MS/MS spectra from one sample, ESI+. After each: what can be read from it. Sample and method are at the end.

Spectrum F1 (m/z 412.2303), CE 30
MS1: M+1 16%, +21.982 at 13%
70.0651 | 2 C4H8N+ / 84.0812 | 6 C5H10N+ / 110.0713 | 28 C5H8N3+ / 129.1020 | 4 C6H13N2O+ / 136.0870 | 10 C7H10N3+
147.1126 | 2 C6H15N2O2+ / 156.0773 | 2 / 164.0817 | 2 C8H10N3O+ / 166.0614 | 11 C7H8N3O2+ / 181.1085 | 15 C8H13N4O+
186.1233 | 2 C8H16N3O2+ / 192.0770 | 16 C9H10N3O2+ / 195.0882 | 7 C8H11N4O2+ / 203.0939 | 1 / 204.1344 | 14 C8H18N3O3+
209.1034 | 42 C9H13N4O2+ / 213.0987 | 2 C8H13N4O3+ / 231.0879 | 4 / 248.1134 | 3 / 249.0976 | 2 C11H13N4O3+
266.1254 | 6 C11H16N5O3+ / 284.1362 | 3 C11H18N5O4+ / 301.1517 | 4 C12H21N4O5+ / 341.1938 | 7 C14H25N6O4+ (loss of C3H5NO) / 376.1784 | 2
377.1931 | 24 C17H25N6O4+ (loss of H2O + NH3) / 394.2200 | 3 C17H28N7O4+ (loss of H2O) / 412.2306 | 100 precursor
Call: Likely formula C17H29N7O5 ([M+H]+, ion C17H30N7O5+). Likely class: Polypeptides. Confidence 1.00. Retention time: 11.1 min.
Possible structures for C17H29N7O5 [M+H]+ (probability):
  CC(N)C(=O)NC(Cc1cnc[nH]1)C(=O)NCC(=O)NC(CCCCN)C(=O)O (in silico) (0.20)
  something else (0.80)

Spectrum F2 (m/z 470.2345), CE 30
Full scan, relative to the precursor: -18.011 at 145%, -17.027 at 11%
70.0655 | 10 C4H8N+ / 81.0343 | 22 C5H5O+ / 84.0813 | 87 C5H10N+ / 96.0449 | 15 C5H6NO+ / 110.0605 | 10 C6H8NO+
110.0714 | 17 C5H8N3+ / 111.0448 | 11 C6H7O2+ / 128.0708 | 48 C6H10NO2+ / 130.0866 | 33 C6H12NO2+ / 147.1133 | 26 C6H15N2O2+
164.1073 | 22 C10H14NO+ / 209.0019 | 11 / 209.0251 | 10 / 212.1283 | 31 C11H18NO3+ / 225.1234 | 100 C11H17N2O3+
228.1233 | 10 C11H18NO4+ / 230.1365 | 11 / 246.1353 | 17 / 272.1133 | 9 / 273.1455 | 27 C12H21N2O5+
290.1245 | 24 C12H20NO7+ / 291.1560 | 46 C12H23N2O6+ / 309.1666 | 19 C12H25N2O7+ / 417.1866 | 23 C18H29N2O9+ (loss of 2 H2O + NH3) / 435.1982 | 46 C18H31N2O10+ (loss of H2O + NH3)
452.2232 | 14 C18H34N3O10+ (loss of H2O) / 453.2058 | 42 / 470.2367 | 76 precursor
Call: Formula only (level 4): ion C18H36N3O11+; adduct uncertain. Retention time: 11.1 min.

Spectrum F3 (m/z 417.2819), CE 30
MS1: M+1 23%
70.0653 | 2 C4H8N+ / 84.0813 | 32 C5H10N+ / 101.1074 | 3 C5H13N2+ / 111.0440 | 2 / 129.1022 | 55 C6H13N2O+
130.0864 | 6 C6H12NO2+ / 147.1129 | 11 C6H15N2O2+ / 155.1182 | 5 C8H15N2O+ / 164.0695 | 1 / 164.1067 | 1
182.1297 | 3 C9H16N3O+ / 183.1127 | 2 C9H15N2O2+ / 194.1181 | 2 C11H16NO2+ / 200.1409 | 11 / 212.1286 | 2
218.1501 | 20 C9H20N3O3+ / 222.1485 | 1 / 228.1346 | 5 C10H18N3O3+ / 253.1665 | 2 C12H21N4O2+ / 271.1753 | 4
289.1872 | 4 C12H25N4O4+ / 343.1447 | 2 / 346.2471 | 2 / 369.1646 | 2 / 390.2184 | 2
399.1769 | 2 / 399.2731 | 6 / 417.2828 | 100 precursor
Call: Likely formula C18H36N6O5 ([M+H]+, ion C18H37N6O5+). Likely class: Polypeptides. Confidence 0.99. Retention time: 11.1 min.
Possible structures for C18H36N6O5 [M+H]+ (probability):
  CC(NC(=O)C(N)CCCCN)C(=O)NC(C)C(=O)NC(CCCCN)C(=O)O (in silico) (0.07)
  CC(N)C(=O)NC(CCCCN)C(=O)NC(C)C(=O)NC(CCCCN)C(=O)O (in silico) (0.04)
  something else (0.89)

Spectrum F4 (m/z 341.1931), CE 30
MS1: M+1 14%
70.0653 | 2 / 83.0606 | 2 / 84.0812 | 8 C5H10N+ / 110.0713 | 84 C5H8N3+ / 122.0711 | 5 C6H8N3+
129.1023 | 8 C6H13N2O+ / 130.0864 | 3 / 138.0665 | 2 / 147.1130 | 4 C6H15N2O2+ / 150.0667 | 4 C7H8N3O+
156.0768 | 2 / 167.0927 | 11 C7H11N4O+ / 178.0608 | 5 C8H8N3O2+ / 186.1240 | 3 / 195.0878 | 38 C8H11N4O2+
204.1345 | 17 C8H18N3O3+ / 213.0985 | 11 C8H13N4O3+ / 305.1722 | 2 / 306.1564 | 2 / 323.1827 | 13 C14H23N6O3+ (loss of H2O)
341.1934 | 100 precursor
Call: Likely formula C14H24N6O4 ([M+H]+, ion C14H25N6O4+). Confidence 1.00. Retention time: 11.1 min.

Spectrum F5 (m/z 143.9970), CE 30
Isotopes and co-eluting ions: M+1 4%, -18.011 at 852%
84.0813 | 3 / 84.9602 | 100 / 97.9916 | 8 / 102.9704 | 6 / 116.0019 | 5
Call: No annotation. Retention time: 11.2 min.

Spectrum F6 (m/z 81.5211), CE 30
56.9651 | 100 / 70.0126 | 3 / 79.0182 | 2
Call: No annotation. Retention time: 11.2 min.

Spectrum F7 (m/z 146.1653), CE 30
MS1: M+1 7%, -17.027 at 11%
58.0654 | 8 C3H8N+ (loss of C4H12N2) / 72.0808 | 100 C4H10N+ (*CCCCN) / 75.0919 | 5 C3H11N2+ (loss of C4H9N) / 84.0814 | 6 / 112.1120 | 25
129.1385 | 9 C7H17N2+ (loss of NH3) / 146.1652 | 5 precursor
Call: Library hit: spermidine; C7H19N3; [M+H]+; NCCCCNCCCN. Retention time: 11.2 min.

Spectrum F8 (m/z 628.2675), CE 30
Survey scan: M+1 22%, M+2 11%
60.0558 | 2 / 70.0652 | 19 C4H8N+ / 110.0711 | 4 C5H8N3+ / 111.0431 | 2 / 112.0867 | 3 C5H10N3+
140.0822 | 4 / 196.0968 | 2 C10H14NO3+ / 197.0911 | 3 / 208.2181 | 6 / 225.0872 | 7 C10H13N2O4+
243.0975 | 20 C10H15N2O5+ / 285.1191 | 2 C10H21O9+ / 287.1346 | 3 C10H23O9+ / 303.3199 | 2 / 304.1633 | 4
323.1236 | 3 / 346.1716 | 4 C22H21FN3+ / 353.1470 | 4 C17H23NO7+• / 371.1453 | 3 / 376.1652 | 2 C22H22N3O3+
378.0599 | 2 / 383.1515 | 2 / 413.1741 | 2 / 430.1950 | 3 / 533.1979 | 2 C31H30FO7+ (loss of CH9N3O2)
592.2474 | 2 C32H35FN3O7+ (loss of 2 H2O) / 610.2551 | 5 C32H37FN3O8+ (loss of H2O) / 628.2675 | 100 precursor
Call: Level 4: C32H38FN3O9 | [M+H]+. Retention time: 11.2 min.

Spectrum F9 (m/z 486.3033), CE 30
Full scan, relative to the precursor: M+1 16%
52.0005 | 2 / 54.0317 | 4 / 61.9129 | 2 / 70.0652 | 21 C4H8N+ / 84.0812 | 26 C5H10N+
101.1077 | 4 C5H13N2+ / 112.9751 | 2 / 129.1023 | 36 C6H13N2O+ / 130.0862 | 4 C6H12NO2+ / 147.1130 | 10 C6H15N2O2+
209.0921 | 6 C10H13N2O3+ / 210.1665 | 4 / 226.1191 | 6 C10H16N3O3+ / 226.1547 | 10 C11H20N3O2+ / 243.1457 | 9 C10H19N4O3+
244.1656 | 41 C11H22N3O3+ / 313.1867 | 2 C14H25N4O4+ / 341.1813 | 4 / 358.2094 | 12 C15H28N5O5+ / 451.8355 | 2
468.2916 | 5 / 486.3040 | 100 precursor
Call: Likely formula C21H39N7O6 ([M+H]+, ion C21H40N7O6+). Confidence 1.00. Retention time: 11.3 min.
Possible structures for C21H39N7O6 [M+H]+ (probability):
  NCCCCC(N)C(=O)NC(CC(N)=O)C(=O)N1CCCC1C(=O)NC(CCCCN)C(=O)O (in silico) (0.17)
  something else (0.83)

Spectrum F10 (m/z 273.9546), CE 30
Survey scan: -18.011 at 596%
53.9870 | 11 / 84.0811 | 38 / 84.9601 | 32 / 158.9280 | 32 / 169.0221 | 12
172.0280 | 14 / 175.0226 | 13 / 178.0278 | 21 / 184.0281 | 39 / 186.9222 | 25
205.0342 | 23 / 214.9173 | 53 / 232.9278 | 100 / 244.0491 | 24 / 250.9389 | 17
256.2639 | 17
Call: Not annotated. Retention time: 11.3 min.

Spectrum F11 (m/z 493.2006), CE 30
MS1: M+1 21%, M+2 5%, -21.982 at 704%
203.0524 | 2 / 211.1060 | 3 / 245.0633 | 7 C8H14NaO7+ / 305.0843 | 91 C10H18NaO9+ / 347.0952 | 3
493.2004 | 100 precursor
Call: Likely formula C18H34N2O12 ([M+Na]+, ion C18H34N2NaO12+). Confidence 0.99. Retention time: 11.4 min.

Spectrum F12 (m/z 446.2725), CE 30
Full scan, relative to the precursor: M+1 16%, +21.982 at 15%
70.0652 | 5 C4H8N+ / 80.9935 | 2 / 81.9178 | 2 / 84.0814 | 20 C5H10N+ / 129.1024 | 34 C6H13N2O+
130.0866 | 7 C6H12NO2+ / 147.1131 | 7 C6H15N2O2+ / 169.0983 | 3 C8H13N2O2+ / 186.1235 | 6 C8H16N3O2+ / 204.1351 | 6 C8H18N3O3+
209.1468 | 7 / 223.8138 | 3 / 261.1563 | 15 C10H21N4O4+ / 318.1786 | 4 / 323.8609 | 2
354.9703 | 3 / 394.2067 | 3 / 428.2632 | 5 C18H34N7O5+ (loss of H2O) / 446.2721 | 100 precursor
Call: Likely formula C18H35N7O6 ([M+H]+, ion C18H36N7O6+). Likely class: Polypeptides. Confidence 0.98. Retention time: 11.4 min.
Possible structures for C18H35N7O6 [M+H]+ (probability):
  NCCCCC(N)C(=O)NCC(=O)NCC(=O)NCC(=O)NC(CCCCN)C(=O)O (0.12)
  NCCCCC(N)C(=O)NCC(=O)NC(CC(N)=O)C(=O)NC(CCCCN)C(=O)O (0.06)
  something else (0.82)

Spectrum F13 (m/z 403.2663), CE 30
75.9339 | 5 / 83.0610 | 12 C4H7N2+ / 84.0813 | 55 C5H10N+ / 129.0656 | 6 C5H9N2O2+ / 129.1023 | 57 C6H13N2O+
147.1131 | 9 C6H15N2O2+ / 214.9174 | 7 / 218.2084 | 6 / 222.1236 | 9 / 239.1507 | 24 C11H19N4O2+
240.1344 | 20 C11H18N3O3+ / 257.1600 | 16 / 258.1438 | 13 C9H18N6O3+• / 275.1721 | 13 C11H23N4O4+ / 385.2561 | 34 C17H33N6O4+ (loss of H2O)
386.2408 | 29 C17H32N5O5+ (loss of NH3) / 403.2669 | 100 precursor
Call: Best ion formula, uncertain: C17H35N6O5+. Confidence 0.75. Retention time: 11.4 min.
Possible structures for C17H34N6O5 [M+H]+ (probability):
  glutaminyllysyllysine, NCCCCC(NC(=O)C(CCCCN)NC(=O)C(N)CCC(N)=O)C(=O)O (0.13)
  Lys-Gln-Lys, NCCCCC(N)C(=O)NC(CCC(N)=O)C(=O)NC(CCCCN)C(=O)O (0.10)
  Lys-Lys-Gln, NCCCCC(N)C(=O)NC(CCCCN)C(=O)NC(CCC(N)=O)C(=O)O (0.06)
  something else (0.71)

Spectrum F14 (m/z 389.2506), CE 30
84.0813 | 42 C5H10N+ / 101.1075 | 3 C5H13N2+ / 109.9425 | 2 / 110.0714 | 3 C5H8N3+ / 129.1023 | 46 C6H13N2O+
130.0865 | 4 C6H12NO2+ / 147.1127 | 5 C6H15N2O2+ / 184.1073 | 5 / 184.1248 | 2 / 198.1238 | 4 C9H16N3O2+
205.1329 | 3 C12H17N2O+ / 209.0922 | 18 C10H13N2O3+ / 226.1184 | 13 C10H16N3O3+ / 243.1450 | 9 C10H19N4O3+ / 261.1556 | 10 C10H21N4O4+
275.2079 | 2 C12H27N4O3+ / 354.2131 | 3 C16H28N5O4+ (loss of H2O + NH3) / 371.2383 | 6 / 372.2244 | 10 C16H30N5O5+ (loss of NH3) / 389.2507 | 100 precursor
Call: Likely formula C16H32N6O5 ([M+H]+, ion C16H33N6O5+). Likely class: Polypeptides. Confidence 0.99. Retention time: 11.5 min.
Possible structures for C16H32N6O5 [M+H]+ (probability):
  Lys-Asn-Lys, NCCCCC(N)C(=O)NC(CC(N)=O)C(=O)NC(CCCCN)C(=O)O (0.08)
  Asn-Lys-Lys, NCCCCC(NC(=O)C(CCCCN)NC(=O)C(N)CC(N)=O)C(=O)O (0.06)
  something else (0.86)

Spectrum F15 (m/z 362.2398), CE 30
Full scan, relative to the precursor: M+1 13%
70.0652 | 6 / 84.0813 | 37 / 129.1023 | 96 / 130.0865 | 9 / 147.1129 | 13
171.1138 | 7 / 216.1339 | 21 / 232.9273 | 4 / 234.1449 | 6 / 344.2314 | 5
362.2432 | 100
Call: Unknown. Retention time: 11.5 min.

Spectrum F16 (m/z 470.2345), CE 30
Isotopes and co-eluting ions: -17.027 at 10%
81.0337 | 8 C5H5O+ / 82.0652 | 9 C5H8N+ / 84.0813 | 52 C5H10N+ / 96.0445 | 12 C5H6NO+ / 110.0591 | 6
110.0722 | 6 C5H8N3+ / 111.0433 | 8 C6H7O2+ / 113.1130 | 6 / 120.8496 | 6 / 128.0706 | 34 C6H10NO2+
130.0863 | 28 C6H12NO2+ / 139.8461 | 6 / 147.1126 | 17 C6H15N2O2+ / 180.1019 | 8 C10H14NO2+ / 225.1230 | 96 C11H17N2O3+
228.1246 | 8 / 273.1433 | 34 / 290.1204 | 8 C7H20N3O9+ / 291.1551 | 40 C12H23N2O6+ / 355.1844 | 8
401.9909 | 6 / 416.2011 | 8 / 417.1862 | 9 C18H29N2O9+ (loss of 2 H2O + NH3) / 434.2164 | 13 / 435.1968 | 21 C18H31N2O10+ (loss of H2O + NH3)
452.2222 | 11 / 453.2076 | 17 C18H33N2O11+ (loss of NH3) / 470.2356 | 100 precursor
Call: Precursor ion composition C18H36N3O11+; no structure assigned. Retention time: 11.5 min.

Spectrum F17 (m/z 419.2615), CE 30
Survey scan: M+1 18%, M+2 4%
70.0649 | 1 / 72.0807 | 1 / 74.0600 | 3 C3H8NO+ / 84.0812 | 42 C5H10N+ / 98.0965 | 2
101.1074 | 3 C5H13N2+ / 110.0714 | 3 C5H8N3+ / 129.1023 | 20 C6H13N2O+ / 130.0863 | 5 C6H12NO2+ / 141.1022 | 1
143.1180 | 3 C7H15N2O+ / 145.0611 | 1 / 147.1128 | 7 C6H15N2O2+ / 156.0766 | 2 C6H10N3O2+ / 168.1134 | 1
169.0970 | 2 C8H13N2O2+ / 171.1133 | 1 / 186.1242 | 2 C8H16N3O2+ / 199.1083 | 1 / 216.1346 | 3 C9H18N3O3+
234.1450 | 5 C9H20N3O4+ / 255.1454 | 1 / 256.1288 | 1 / 273.1556 | 4 C11H21N4O4+ / 291.1663 | 22 C11H23N4O5+
383.2386 | 1 / 401.2505 | 14 C17H33N6O5+ (loss of H2O) / 419.2608 | 100 precursor
Call: Likely formula C17H34N6O6 ([M+H]+, ion C17H35N6O6+). Confidence 0.92. Retention time: 11.5 min.
Possible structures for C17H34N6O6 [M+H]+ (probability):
  NCCCCC(N)C(=O)NCC(=O)NC(CO)C(=O)NC(CCCCN)C(=O)O (in silico) (0.17)
  something else (0.83)

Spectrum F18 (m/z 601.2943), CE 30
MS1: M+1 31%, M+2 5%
84.0813 | 36 C5H10N+ / 110.0713 | 18 C5H8N3+ / 128.0707 | 5 C6H10NO2+ / 129.1024 | 10 C6H13N2O+ / 130.0865 | 3 C6H12NO2+
153.1022 | 3 C8H13N2O+ / 156.0771 | 29 C6H10N3O2+ / 197.1031 | 3 / 203.1052 | 4 C11H13N3O+• / 207.0892 | 3
225.0984 | 6 C9H13N4O3+ / 225.1242 | 6 C11H17N2O3+ / 226.1272 | 5 / 231.0984 | 3 / 243.1085 | 12
255.1351 | 3 / 256.1385 | 5 C9H22NO7+ / 303.3416 | 2 / 354.1418 | 3 C14H20N5O6+ / 384.1763 | 4 C17H26N3O7+
385.1813 | 9 C14H29N2O10+ / 428.2132 | 3 / 446.2249 | 4 C18H32N5O8+ / 464.2361 | 4 C18H34N5O9+ / 473.2013 | 5
580.2087 | 2 / 583.2748 | 7 / 601.2943 | 100 precursor
Call: Likely formula C24H40N8O10 ([M+H]+, ion C24H41N8O10+). Likely class: Polypeptides. Confidence 0.92. Retention time: 11.6 min.
Possible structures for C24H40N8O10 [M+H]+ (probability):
  CC(O)C(NC(=O)C(N)CCCCN)C(=O)NC(CCC(=O)O)C(=O)NC(CO)C(=O)NC(Cc1cnc[nH]1)C(=O)O (in silico) (0.17)
  something else (0.83)

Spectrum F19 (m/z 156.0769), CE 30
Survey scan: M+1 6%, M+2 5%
83.0608 | 3 / 95.0607 | 6 C5H7N2+ (loss of CH3NO2) / 110.0713 | 100 C5H8N3+ histidine immonium / 156.0771 | 21 precursor
Call: C6H9N3O2, seen as [M+H]+; assigned to histidine, NC(Cc1c[nH]cn1)C(=O)O. Confidence 0.91. Retention time: 11.6 min.
Possible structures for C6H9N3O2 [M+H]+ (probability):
  histidine, NC(Cc1c[nH]cn1)C(=O)O (0.91)
  something else (0.09)

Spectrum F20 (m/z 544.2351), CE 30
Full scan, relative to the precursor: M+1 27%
70.0651 | 5 C4H8N+ / 82.0656 | 15 C5H8N+ / 85.0290 | 18 C4H5O2+ / 97.0285 | 5 C5H5O2+ / 99.0919 | 7 C5H11N2+
100.0760 | 19 C5H10NO+ / 103.0391 | 4 C4H7O3+ / 123.0914 | 5 C7H11N2+ / 127.0385 | 5 C6H7O3+ / 128.0707 | 7 C6H10NO2+
145.0978 | 17 C6H13N2O2+ / 185.0923 | 24 C8H13N2O3+ / 201.0880 | 8 C8H13N2O4+ / 202.1193 | 8 C8H16N3O3+ / 220.1295 | 100 C8H18N3O4+
262.1389 | 11 / 303.3332 | 6 / 346.1622 | 6 / 364.1721 | 8 C14H26N3O8+ / 382.1819 | 17 C14H28N3O9+
424.1939 | 14 C16H30N3O10+ / 482.9397 | 5 / 526.2247 | 6 C20H36N3O13+ (loss of H2O) / 544.2311 | 43 precursor
Call: Likely formula C20H37N3O14 ([M+H]+, ion C20H38N3O14+). Confidence 0.75. Retention time: 11.6 min.

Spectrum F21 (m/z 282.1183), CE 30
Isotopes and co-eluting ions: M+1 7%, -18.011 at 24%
70.0654 | 9 C4H8N+ / 74.0604 | 9 C3H8NO+ / 74.9897 | 8 / 81.0341 | 25 C5H5O+ / 84.0813 | 15 C5H10N+
86.9265 | 10 / 87.0443 | 12 C4H7O2+ / 95.0610 | 32 / 96.0448 | 9 C5H6NO+ / 97.0288 | 20 C5H5O2+
98.0603 | 11 C5H8NO+ / 102.0554 | 11 C4H8NO2+ / 120.0656 | 21 C4H10NO3+ / 124.0880 | 9 / 132.0657 | 13 C5H10NO3+
144.0657 | 27 C6H10NO3+ / 182.0822 | 9 C9H12NO3+ / 186.0757 | 14 C8H12NO4+ (loss of C2H8O4) / 190.0978 | 51 / 228.0883 | 12
238.1194 | 20 / 246.0973 | 71 C10H16NO6+ (loss of 2 H2O) / 264.1075 | 100 C10H18NO7+ (loss of H2O) / 264.1333 | 11
Call: Likely formula C10H19NO8 ([M+H]+, ion C10H20NO8+). Confidence 0.97. Retention time: 11.7 min.
Possible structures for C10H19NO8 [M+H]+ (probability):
  CC(O)C(NCC1(O)OCC(O)C(O)C1O)C(=O)O (0.13)
  CC(O)C(NC(C=O)C(O)C(O)C(O)CO)C(=O)O (in silico) (0.09)
  CC(O)C(N)C(=O)OC(C=O)C(O)C(O)C(O)CO (0.07)
  CC(OCC1OC(O)C(O)C(O)C1O)C(N)C(=O)O (0.05)
  something else (0.66)

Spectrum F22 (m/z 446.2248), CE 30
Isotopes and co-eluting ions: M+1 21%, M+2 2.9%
84.0813 | 31 C5H10N+ / 110.0712 | 54 C5H8N3+ / 111.0438 | 4 C6H7O2+ / 128.0710 | 5 C6H10NO2+ / 129.1021 | 4 C6H13N2O+
156.0769 | 84 C6H10N3O2+ / 179.1181 | 12 C10H15N2O+ / 207.1122 | 5 C11H15N2O2+ / 209.1287 | 8 C11H17N2O2+ / 210.1128 | 3 C11H16NO3+
219.1243 | 15 C11H15N4O+ / 225.1230 | 7 C11H17N2O3+ / 237.1240 | 4 C12H17N2O3+ / 246.1337 | 10 C11H20NO5+ / 247.1196 | 9 C14H17NO3+•
249.1344 | 7 / 255.1343 | 9 C12H19N2O4+ / 265.1294 | 26 / 266.1609 | 4 C12H20N5O2+ / 273.1444 | 11 C12H21N2O5+
284.1717 | 23 C12H22N5O3+ / 344.1707 | 6 C16H26NO7+ / 362.1824 | 44 C17H24N5O4+ (loss of CH8O4) / 374.1828 | 14 C18H24N5O4+ (loss of H8O4) / 392.1929 | 74 C18H26N5O5+ (loss of 3 H2O)
410.2041 | 25 C18H28N5O6+ (loss of 2 H2O) / 428.2144 | 46 C18H30N5O7+ (loss of H2O) / 446.2242 | 100 precursor
Call: Likely formula C18H31N5O8 ([M+H]+, ion C18H32N5O8+). Confidence 0.97. Retention time: 11.7 min.
Possible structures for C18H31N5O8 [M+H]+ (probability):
  NCCCCC(NCC(=O)C(O)C(O)C(O)CO)C(=O)NC(Cc1cnc[nH]1)C(=O)O (in silico) (0.06)
  NC(CCCCNCC(=O)C(O)C(O)C(O)CO)C(=O)NC(Cc1cnc[nH]1)C(=O)O (in silico) (0.06)
  something else (0.88)

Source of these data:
MS platform: Thermo Q Exactive HF hybrid Orbitrap
Study design: Mice of the genetically resistant CBA/J strain were switched for two days to a free L-amino acid diet, a casein diet or vivarium chow, without infection. Small intestinal content metabolomics asks how dietary amino acids change the gut metabolome that supports Salmonella Typhimurium colonization.
Run type: pooled QC
Run details: material: Feces; chromatography: HILIC; XBridge BEH Amide (100 x 2.1mm,2.5um)
Data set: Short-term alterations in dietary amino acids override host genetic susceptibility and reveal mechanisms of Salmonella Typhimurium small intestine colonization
